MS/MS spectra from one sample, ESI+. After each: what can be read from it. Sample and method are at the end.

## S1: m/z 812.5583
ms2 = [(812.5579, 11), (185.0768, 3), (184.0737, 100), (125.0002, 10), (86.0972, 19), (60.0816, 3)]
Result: No annotation. RT = 568 s

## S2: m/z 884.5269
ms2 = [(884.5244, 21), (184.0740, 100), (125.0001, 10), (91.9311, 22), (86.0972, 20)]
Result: No confident match or formula. RT = 561 s

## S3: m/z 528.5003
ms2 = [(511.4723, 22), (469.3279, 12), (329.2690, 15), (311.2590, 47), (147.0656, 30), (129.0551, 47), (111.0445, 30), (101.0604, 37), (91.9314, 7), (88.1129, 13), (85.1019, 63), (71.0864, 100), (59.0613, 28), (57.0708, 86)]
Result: Ion C32H66NO4+, likely [M+NH4]+ of C32H62O4; structure open. Likely class: Fatty Acyls. RT = 571 s.
Possible structures for C32H62O4 [M+NH4]+ (probability): bis(11-methyldodecyl) hexanedioate, CC(C)CCCCCCCCCCOC(=O)CCCCC(=O)OCCCCCCCCCCC(C)C: 0.23 | ditridecyl hexanedioate, CCCCCCCCCCCCCOC(=O)CCCCC(=O)OCCCCCCCCCCCCC: 0.06 | bis(3-butylnonyl) hexanedioate, CCCCCCC(CCCC)CCOC(=O)CCCCC(=O)OCCC(CCCC)CCCCCC: 0.05 | none of these: 0.66

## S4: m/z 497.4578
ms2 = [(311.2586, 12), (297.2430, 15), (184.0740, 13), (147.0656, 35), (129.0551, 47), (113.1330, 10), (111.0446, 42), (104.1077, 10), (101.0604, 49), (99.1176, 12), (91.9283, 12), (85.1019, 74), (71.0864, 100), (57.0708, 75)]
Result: Peaks explained: 101.0604 C5H9O2+, 85.1019 C6H13+, 71.0864 C5H11+, 57.0708 C4H9+. The ion is C31H61O4+. RT = 565 s

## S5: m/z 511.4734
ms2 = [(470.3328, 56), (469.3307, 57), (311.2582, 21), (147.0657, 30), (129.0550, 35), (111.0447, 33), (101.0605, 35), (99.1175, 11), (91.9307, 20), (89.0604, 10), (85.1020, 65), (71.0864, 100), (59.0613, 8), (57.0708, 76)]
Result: Peaks explained: 129.0550 C6H9O3+, 111.0447 C6H7O2+, 101.0605 C5H9O2+, 85.1020 C6H13+, 71.0864 C5H11+, 57.0708 C4H9+. The ion is C32H63O4+. RT = 588 s

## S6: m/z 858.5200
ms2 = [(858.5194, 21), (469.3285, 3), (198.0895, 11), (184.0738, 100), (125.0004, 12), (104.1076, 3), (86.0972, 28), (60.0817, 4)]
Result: No annotation. RT = 575 s

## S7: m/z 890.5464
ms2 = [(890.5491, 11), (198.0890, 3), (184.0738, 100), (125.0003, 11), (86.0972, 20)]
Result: Unassigned. RT = 565 s

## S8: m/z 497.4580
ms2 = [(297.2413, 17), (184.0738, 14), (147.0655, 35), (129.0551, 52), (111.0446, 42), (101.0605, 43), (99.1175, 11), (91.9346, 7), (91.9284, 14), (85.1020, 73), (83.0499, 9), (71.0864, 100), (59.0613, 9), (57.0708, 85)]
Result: The ion is C31H61O4+. Likely class: Fatty Acyls. RT = 582 s

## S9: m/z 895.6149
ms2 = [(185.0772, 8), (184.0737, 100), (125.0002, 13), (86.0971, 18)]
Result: No annotation. RT = 577 s

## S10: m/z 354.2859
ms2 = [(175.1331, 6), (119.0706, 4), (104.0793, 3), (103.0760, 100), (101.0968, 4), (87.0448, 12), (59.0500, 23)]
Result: Ion C17H40NO6+, likely [M+NH4]+ of C17H36O6; structure open. RT = 576 s.
Possible structures for C17H36O6 [M+NH4]+ (probability): CCCCOCCOCCOCOCCOCCOCCCC: 0.42 | none of these: 0.58

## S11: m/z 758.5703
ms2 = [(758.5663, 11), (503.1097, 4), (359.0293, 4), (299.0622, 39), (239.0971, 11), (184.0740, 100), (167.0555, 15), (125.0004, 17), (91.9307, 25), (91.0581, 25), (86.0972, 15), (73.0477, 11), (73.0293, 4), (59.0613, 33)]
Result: Lipid: PC 34:2 (C42H80NO8P, [M+H]+). Sum composition; the individual chains are not resolved. RT = 588 s

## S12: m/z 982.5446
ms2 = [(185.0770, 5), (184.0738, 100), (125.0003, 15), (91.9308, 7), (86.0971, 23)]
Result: No confident match or formula. RT = 575 s

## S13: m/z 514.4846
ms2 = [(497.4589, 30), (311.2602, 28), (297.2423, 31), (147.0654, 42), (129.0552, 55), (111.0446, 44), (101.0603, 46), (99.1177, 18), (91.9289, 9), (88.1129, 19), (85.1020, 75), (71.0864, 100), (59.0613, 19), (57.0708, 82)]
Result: Fragments: 129.0552 C6H9O3+, 85.1020 C6H13+, 71.0864 C5H11+, 57.0708 C4H9+. Ion C31H64NO4+, likely [M+NH4]+ of C31H60O4; structure open. RT = 570 s.
Possible structures for C31H60O4 [M+NH4]+ (probability): 1-O-dodecyl 6-O-tridecyl hexanedioate, CCCCCCCCCCCCCOC(=O)CCCCC(=O)OCCCCCCCCCCCC: 0.11 | CC(C)CCCCCCCCCCOC(=O)CCCCC(=O)OCCCCCCCCCC(C)C (in silico): 0.04 | none of these: 0.85

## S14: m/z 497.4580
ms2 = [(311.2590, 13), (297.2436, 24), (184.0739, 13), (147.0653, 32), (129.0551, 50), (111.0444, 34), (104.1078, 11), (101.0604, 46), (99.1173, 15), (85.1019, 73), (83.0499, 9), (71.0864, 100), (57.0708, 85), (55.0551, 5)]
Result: The ion is C31H61O4+. RT = 574 s

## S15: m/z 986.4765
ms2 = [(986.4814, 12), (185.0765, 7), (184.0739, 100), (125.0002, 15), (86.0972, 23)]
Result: Not annotated. RT = 590 s

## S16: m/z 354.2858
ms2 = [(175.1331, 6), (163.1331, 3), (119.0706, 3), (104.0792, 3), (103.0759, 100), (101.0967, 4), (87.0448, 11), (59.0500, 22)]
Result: Assigned ions: 103.0759 C5H11O2+, 59.0500 C3H7O+. Ion C17H40NO6+, likely [M+NH4]+ of C17H36O6; structure open. RT = 567 s.
Possible structures for C17H36O6 [M+NH4]+ (probability): CCCCOCCOCCOCOCCOCCOCCCC: 0.42 | none of these: 0.58

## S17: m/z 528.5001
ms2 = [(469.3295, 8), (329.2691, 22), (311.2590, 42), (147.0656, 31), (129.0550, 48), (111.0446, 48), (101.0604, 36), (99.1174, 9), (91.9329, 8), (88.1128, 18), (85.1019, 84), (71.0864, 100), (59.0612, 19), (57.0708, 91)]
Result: Ion C32H66NO4+, likely [M+NH4]+ of C32H62O4; structure open. RT = 562 s.
Possible structures for C32H62O4 [M+NH4]+ (probability): bis(11-methyldodecyl) hexanedioate, CC(C)CCCCCCCCCCOC(=O)CCCCC(=O)OCCCCCCCCCCC(C)C: 0.23 | ditridecyl hexanedioate, CCCCCCCCCCCCCOC(=O)CCCCC(=O)OCCCCCCCCCCCCC: 0.06 | bis(3-butylnonyl) hexanedioate, CCCCCCC(CCCC)CCOC(=O)CCCCC(=O)OCCC(CCCC)CCCCCC: 0.05 | none of these: 0.66

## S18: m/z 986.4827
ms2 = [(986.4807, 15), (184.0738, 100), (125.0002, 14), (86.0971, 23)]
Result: No confident match or formula. RT = 571 s

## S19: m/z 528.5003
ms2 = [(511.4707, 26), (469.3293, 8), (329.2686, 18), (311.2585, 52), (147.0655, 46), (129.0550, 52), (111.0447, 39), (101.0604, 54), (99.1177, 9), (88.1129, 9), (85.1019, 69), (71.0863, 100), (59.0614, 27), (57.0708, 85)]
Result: Fragment formulas: 147.0655 C6H11O4+, 129.0550 C6H9O3+, 101.0604 C5H9O2+, 85.1019 C6H13+, 71.0863 C5H11+, 57.0708 C4H9+. Ion C32H66NO4+, likely [M+NH4]+ of C32H62O4; structure open. RT = 580 s.
Possible structures for C32H62O4 [M+NH4]+ (probability): bis(11-methyldodecyl) hexanedioate, CC(C)CCCCCCCCCCOC(=O)CCCCC(=O)OCCCCCCCCCCC(C)C: 0.23 | ditridecyl hexanedioate, CCCCCCCCCCCCCOC(=O)CCCCC(=O)OCCCCCCCCCCCCC: 0.06 | bis(3-butylnonyl) hexanedioate, CCCCCCC(CCCC)CCOC(=O)CCCCC(=O)OCCC(CCCC)CCCCCC: 0.05 | none of these: 0.66

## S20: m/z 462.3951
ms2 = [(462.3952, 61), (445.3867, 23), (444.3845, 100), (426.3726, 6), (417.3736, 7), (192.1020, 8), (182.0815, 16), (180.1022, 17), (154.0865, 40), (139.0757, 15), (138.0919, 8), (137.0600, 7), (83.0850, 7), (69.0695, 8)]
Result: Assigned ions: 444.3845 C29H50NO2+, 180.1022 C10H14NO2+, 154.0865 C8H12NO2+. The ion is C29H52NO3+. RT = 563 s

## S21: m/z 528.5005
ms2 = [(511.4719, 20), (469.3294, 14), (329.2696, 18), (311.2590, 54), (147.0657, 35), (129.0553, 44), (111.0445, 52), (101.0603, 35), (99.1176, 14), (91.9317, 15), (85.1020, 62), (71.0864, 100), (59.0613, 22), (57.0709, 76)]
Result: Ion C32H66NO4+, likely [M+NH4]+ of C32H62O4; structure open. RT = 589 s.
Possible structures for C32H62O4 [M+NH4]+ (probability): bis(11-methyldodecyl) hexanedioate, CC(C)CCCCCCCCCCOC(=O)CCCCC(=O)OCCCCCCCCCCC(C)C: 0.23 | ditridecyl hexanedioate, CCCCCCCCCCCCCOC(=O)CCCCC(=O)OCCCCCCCCCCCCC: 0.06 | bis(3-butylnonyl) hexanedioate, CCCCCCC(CCCC)CCOC(=O)CCCCC(=O)OCCC(CCCC)CCCCCC: 0.05 | none of these: 0.66

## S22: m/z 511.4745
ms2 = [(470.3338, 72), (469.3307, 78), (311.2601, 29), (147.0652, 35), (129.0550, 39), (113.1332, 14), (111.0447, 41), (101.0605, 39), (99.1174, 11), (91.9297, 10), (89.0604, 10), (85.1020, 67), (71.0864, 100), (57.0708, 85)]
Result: The ion is C32H63O4+. RT = 562 s

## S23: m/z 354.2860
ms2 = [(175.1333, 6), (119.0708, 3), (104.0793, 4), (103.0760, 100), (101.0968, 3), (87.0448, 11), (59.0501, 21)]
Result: Ion C17H40NO6+, likely [M+NH4]+ of C17H36O6; structure open. RT = 584 s.
Possible structures for C17H36O6 [M+NH4]+ (probability): CCCCOCCOCCOCOCCOCCOCCCC: 0.42 | none of these: 0.58

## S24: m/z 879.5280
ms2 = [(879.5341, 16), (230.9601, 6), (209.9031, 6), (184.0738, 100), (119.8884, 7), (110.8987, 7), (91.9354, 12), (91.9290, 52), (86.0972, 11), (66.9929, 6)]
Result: No annotation. RT = 571 s

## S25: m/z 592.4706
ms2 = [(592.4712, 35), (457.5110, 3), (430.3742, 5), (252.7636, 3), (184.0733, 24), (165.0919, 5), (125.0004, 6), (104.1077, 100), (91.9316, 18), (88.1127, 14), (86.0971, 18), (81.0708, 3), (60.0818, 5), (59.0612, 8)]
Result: Main product ions: 104.1077 C5H14NO+, 86.0971 C5H12N+. Lipid LPC O-24:1 (C32H66NO6P, [M+H]+); chains and positions are not fixed. RT = 567 s

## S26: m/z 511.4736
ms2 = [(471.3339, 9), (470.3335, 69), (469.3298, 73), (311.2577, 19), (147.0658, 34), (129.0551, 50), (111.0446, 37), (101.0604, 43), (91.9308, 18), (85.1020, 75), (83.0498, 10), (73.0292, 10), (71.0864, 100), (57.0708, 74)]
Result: The ion is C32H63O4+. RT = 570 s

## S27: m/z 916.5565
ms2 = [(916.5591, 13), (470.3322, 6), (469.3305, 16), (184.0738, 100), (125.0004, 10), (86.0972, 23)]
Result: Unknown. RT = 573 s

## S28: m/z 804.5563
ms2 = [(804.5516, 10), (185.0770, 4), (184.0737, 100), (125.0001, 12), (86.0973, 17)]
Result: Main product ions: 125.0001 C2H6O4P+, 86.0973 C5H12N+. Lipid: PC 38:7 (C46H78NO8P, [M+H]+). RT = 581 s

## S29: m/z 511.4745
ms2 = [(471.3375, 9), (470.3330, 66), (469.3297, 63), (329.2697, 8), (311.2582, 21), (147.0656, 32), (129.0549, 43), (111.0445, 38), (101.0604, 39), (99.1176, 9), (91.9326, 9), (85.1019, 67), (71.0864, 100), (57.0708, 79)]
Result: The ion is C32H63O4+. RT = 579 s

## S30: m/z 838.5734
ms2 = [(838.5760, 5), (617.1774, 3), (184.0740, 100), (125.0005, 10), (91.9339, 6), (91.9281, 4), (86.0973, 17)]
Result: Unknown. RT = 591 s

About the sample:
Sample origin: Homo sapiens
Mass spectrometer: Q-Exactive
Preparation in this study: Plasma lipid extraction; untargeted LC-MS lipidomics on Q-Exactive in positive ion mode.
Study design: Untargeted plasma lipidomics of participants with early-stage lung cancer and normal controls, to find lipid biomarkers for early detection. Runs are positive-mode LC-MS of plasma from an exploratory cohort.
Clinical group: normal control
Method: positive mode LC-MS, Q-Exactive
Material: plasma
Dataset: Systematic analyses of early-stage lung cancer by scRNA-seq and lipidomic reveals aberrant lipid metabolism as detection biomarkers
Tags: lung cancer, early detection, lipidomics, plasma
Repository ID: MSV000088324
